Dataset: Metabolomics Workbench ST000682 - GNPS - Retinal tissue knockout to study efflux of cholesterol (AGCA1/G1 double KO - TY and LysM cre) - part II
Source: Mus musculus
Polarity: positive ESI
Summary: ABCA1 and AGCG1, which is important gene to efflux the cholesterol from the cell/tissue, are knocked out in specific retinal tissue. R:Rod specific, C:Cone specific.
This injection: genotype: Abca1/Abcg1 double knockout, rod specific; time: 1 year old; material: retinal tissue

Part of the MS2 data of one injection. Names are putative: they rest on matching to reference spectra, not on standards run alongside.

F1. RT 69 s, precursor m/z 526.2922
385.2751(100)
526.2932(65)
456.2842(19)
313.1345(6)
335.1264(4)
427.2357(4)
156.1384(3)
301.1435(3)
lysophosphatidylethanolamine; LPE 22:6; C27H44NO7P; [M+H]+.

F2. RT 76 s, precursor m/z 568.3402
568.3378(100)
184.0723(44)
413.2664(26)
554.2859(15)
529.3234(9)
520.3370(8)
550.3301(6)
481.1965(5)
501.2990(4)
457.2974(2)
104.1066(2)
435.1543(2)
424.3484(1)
Fragments are those of a lysophosphatidylcholine. Mass fits LPC 22:6, C30H50NO7P, as [M+H]+.

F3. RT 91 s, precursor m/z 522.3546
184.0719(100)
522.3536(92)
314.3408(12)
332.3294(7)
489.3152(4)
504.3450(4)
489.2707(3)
Ion formula C26H53NO7P+; adduct and structure open. Class: Glycerophospholipids.

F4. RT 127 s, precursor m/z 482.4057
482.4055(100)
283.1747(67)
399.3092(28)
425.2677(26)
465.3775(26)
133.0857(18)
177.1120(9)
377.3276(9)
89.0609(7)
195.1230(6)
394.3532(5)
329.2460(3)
Fragments: 465.3775 C25H53O7+, 283.1747 C12H27O7+. Likely formula C25H52O7 ([M+NH4]+, ion C25H56NO7+). Class: Organooxygen compounds.
Ranked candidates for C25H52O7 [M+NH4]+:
CCCCCCCCCCCCCOCCOCCOCCOCCOCCOCCO: 42%
CC(C)CCCCCCCCCCOCCOCCOCCOCCOCCOCCO: 5%
none of these: 53%

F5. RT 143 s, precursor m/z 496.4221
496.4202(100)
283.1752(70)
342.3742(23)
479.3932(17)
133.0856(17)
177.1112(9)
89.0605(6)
Ion formula C26H58NO7+; adduct and structure open. Class: Organooxygen compounds.

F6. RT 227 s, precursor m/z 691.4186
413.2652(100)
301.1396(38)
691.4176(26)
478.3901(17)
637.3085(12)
Fragment formulas: 413.2652 C24H38NaO4+, 301.1396 C16H22NaO4+. Likely formula C40H60O8 ([M+Na]+, ion C40H60NaO8+).
Ranked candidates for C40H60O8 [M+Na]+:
CCC(C)C(=O)c1c(O)c(CC=C(C)C)c(O)c(C(CCCCC(C)C)c2c(O)c(CC=C(C)C)c(O)c(C(O)C(C)CC)c2O)c1O (in silico): 19%
none of these: 81%

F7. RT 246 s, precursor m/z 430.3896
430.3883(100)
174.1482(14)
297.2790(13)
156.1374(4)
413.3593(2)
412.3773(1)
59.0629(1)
Fragments: 412.3773 C25H50NO3+, 297.2790 C19H37O2+, 174.1482 C9H20NO2+, 156.1374 C9H18NO+. Ion formula C25H52NO4+; adduct and structure open.

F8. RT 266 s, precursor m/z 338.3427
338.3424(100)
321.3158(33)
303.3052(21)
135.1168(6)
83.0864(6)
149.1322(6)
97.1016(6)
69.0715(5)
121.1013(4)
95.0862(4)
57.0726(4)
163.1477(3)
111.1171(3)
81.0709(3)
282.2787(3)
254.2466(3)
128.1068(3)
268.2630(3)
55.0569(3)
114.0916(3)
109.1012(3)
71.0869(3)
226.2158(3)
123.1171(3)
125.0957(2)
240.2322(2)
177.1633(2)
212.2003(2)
Fragments: 321.3158 C22H41O+, 303.3052 C22H39+, 149.1322 C11H17+, 135.1168 C10H15+, 97.1016 C7H13+, 83.0864 C6H11+. Ion formula C22H44NO+; adduct and structure open.

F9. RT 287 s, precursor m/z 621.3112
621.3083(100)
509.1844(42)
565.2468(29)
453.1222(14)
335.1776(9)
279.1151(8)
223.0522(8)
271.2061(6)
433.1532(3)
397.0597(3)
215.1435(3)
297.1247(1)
Likely formula C33H50O7P2 ([M+H]+, ion C33H51O7P2+). Class: Benzene and substituted derivatives.
Ranked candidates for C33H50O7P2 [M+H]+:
CC(C)(C)c1ccc(OP2OCC3(CO2)COP(=O)(Oc2ccc(C(C)(C)C)cc2C(C)(C)C)OC3)c(C(C)(C)C)c1: 30%
CC(C)(C)c1ccc(OP2(=O)OCC3(CO2)COP(=O)(c2ccc(C(C)(C)C)cc2C(C)(C)C)OC3)c(C(C)(C)C)c1 (in silico): 4%
none of these: 66%

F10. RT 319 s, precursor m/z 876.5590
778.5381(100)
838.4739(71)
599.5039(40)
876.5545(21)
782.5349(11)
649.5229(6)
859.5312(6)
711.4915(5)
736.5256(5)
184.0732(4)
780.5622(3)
Main product ions: 782.5349 C43H77NO9P+, 778.5381 C44H77NO8P+, 599.5039 C39H67O4+. Ion formula C45H83NO13P+; adduct and structure open. Class: Glycerophospholipids.

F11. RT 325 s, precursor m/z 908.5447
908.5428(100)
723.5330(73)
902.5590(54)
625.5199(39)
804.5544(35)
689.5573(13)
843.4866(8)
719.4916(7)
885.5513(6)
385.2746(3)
Fragments are those of a phosphatidylserine. Mass fits PS 46:12, C52H78NO10P, as [M+H]+.

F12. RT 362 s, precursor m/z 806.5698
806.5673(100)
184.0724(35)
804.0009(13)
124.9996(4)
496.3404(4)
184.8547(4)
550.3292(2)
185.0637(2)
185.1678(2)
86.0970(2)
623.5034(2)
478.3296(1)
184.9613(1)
[M+H]+ of PC 38:6, C46H80NO8P (rule-based lipid annotation).

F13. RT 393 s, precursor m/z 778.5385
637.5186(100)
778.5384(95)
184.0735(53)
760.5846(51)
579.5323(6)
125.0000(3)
Ion formula C44H77NO8P+; adduct and structure open.

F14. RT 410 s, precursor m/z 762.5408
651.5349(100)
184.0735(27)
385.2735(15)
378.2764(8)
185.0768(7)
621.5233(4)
Ion formula C44H77NO7P+; adduct and structure open. Class: Glycerophospholipids.

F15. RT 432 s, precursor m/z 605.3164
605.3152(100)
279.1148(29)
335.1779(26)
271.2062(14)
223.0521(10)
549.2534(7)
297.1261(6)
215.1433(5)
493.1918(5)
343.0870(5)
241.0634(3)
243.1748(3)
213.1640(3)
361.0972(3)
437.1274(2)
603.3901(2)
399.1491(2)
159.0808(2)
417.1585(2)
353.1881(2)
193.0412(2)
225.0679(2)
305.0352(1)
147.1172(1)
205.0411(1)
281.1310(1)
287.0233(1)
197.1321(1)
Formula C33H50O6P2, ion [M+H]+. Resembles Bis (2,4-di-tert-butylphenyl) pentaerythritol diphosphite (CC(C)(C)c1ccc(OP2OCC3(CO2)COP(Oc2ccc(C(C)(C)C)cc2C(C)(C)C)OC3)c(C(C)(C)C)c1) but not peak for peak; possibly an isomer.

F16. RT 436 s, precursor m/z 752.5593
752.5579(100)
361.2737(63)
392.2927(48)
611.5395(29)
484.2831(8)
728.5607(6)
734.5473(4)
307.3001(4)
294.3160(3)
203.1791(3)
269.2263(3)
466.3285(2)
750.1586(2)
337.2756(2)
Fragment formulas: 611.5395 C41H71O3+, 484.2831 C25H43NO6P+, 361.2737 C23H37O3+. Ion formula C43H79NO7P+; adduct and structure open. Class: Glycerophospholipids.

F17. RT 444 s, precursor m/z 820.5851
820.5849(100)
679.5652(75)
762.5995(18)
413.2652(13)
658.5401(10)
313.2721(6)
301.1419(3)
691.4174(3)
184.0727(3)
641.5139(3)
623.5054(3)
Fragments: 658.5401 C41H72NO5+, 413.2652 C19H42O7P+, 313.2721 C19H37O3+. [M+H]+ of PE 42:6, C47H82NO8P (rule-based lipid annotation).

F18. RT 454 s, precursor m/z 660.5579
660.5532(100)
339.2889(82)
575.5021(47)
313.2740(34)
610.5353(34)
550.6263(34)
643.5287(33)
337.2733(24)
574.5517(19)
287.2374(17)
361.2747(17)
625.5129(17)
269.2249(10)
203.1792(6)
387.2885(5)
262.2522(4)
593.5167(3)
Peaks explained: 643.5287 C41H71O5+, 575.5021 C37H67O4+, 574.5517 C38H72NO2+, 339.2889 C21H39O3+, 337.2733 C21H37O3+, 313.2740 C19H37O3+. Ion formula C41H74NO5+; adduct and structure open. Class: Glycerolipids.

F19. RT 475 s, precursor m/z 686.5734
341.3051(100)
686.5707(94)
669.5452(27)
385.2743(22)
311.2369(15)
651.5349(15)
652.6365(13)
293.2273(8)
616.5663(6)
Peaks explained: 669.5452 C43H73O5+, 385.2743 C25H37O3+, 341.3051 C21H41O3+, 311.2369 C22H31O+. Head-group and chain ions give diacylglycerol: DG 18:0_22:6, C43H72O5, [M+NH4]+.

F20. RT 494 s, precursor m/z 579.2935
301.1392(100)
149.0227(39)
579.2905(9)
Ion formula C32H44NaO8+; adduct and structure open. Class: Benzene and substituted derivatives.

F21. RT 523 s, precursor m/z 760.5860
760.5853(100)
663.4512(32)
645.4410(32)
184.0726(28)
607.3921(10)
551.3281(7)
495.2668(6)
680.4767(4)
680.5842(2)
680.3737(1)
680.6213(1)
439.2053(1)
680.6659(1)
PC 34:1, C42H82NO8P, [M+H]+; phosphatidylcholine by its class-specific fragments.

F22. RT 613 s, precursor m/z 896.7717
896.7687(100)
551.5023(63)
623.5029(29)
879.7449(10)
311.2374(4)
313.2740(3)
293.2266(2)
Assigned ions: 879.7449 C57H99O6+, 623.5029 C41H67O4+, 551.5023 C35H67O4+. [M+NH4]+ of TG 54:6, C57H98O6 (rule-based lipid annotation).

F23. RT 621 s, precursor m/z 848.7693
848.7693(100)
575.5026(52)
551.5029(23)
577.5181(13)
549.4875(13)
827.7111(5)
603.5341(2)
Fragment formulas: 577.5181 C37H69O4+, 575.5026 C37H67O4+, 551.5029 C35H67O4+, 549.4875 C35H65O4+. [M+NH4]+ of TG 50:2, C53H98O6 (rule-based lipid annotation). Only the total of carbons and double bonds is known.

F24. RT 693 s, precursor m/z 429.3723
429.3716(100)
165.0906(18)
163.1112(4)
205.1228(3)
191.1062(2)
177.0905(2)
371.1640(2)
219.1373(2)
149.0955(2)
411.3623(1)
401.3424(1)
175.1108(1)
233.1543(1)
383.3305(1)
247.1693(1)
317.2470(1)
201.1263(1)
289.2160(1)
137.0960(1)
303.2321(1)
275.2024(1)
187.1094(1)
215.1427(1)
Ion formula C29H49O2+; adduct and structure open. Class: Prenol lipids.
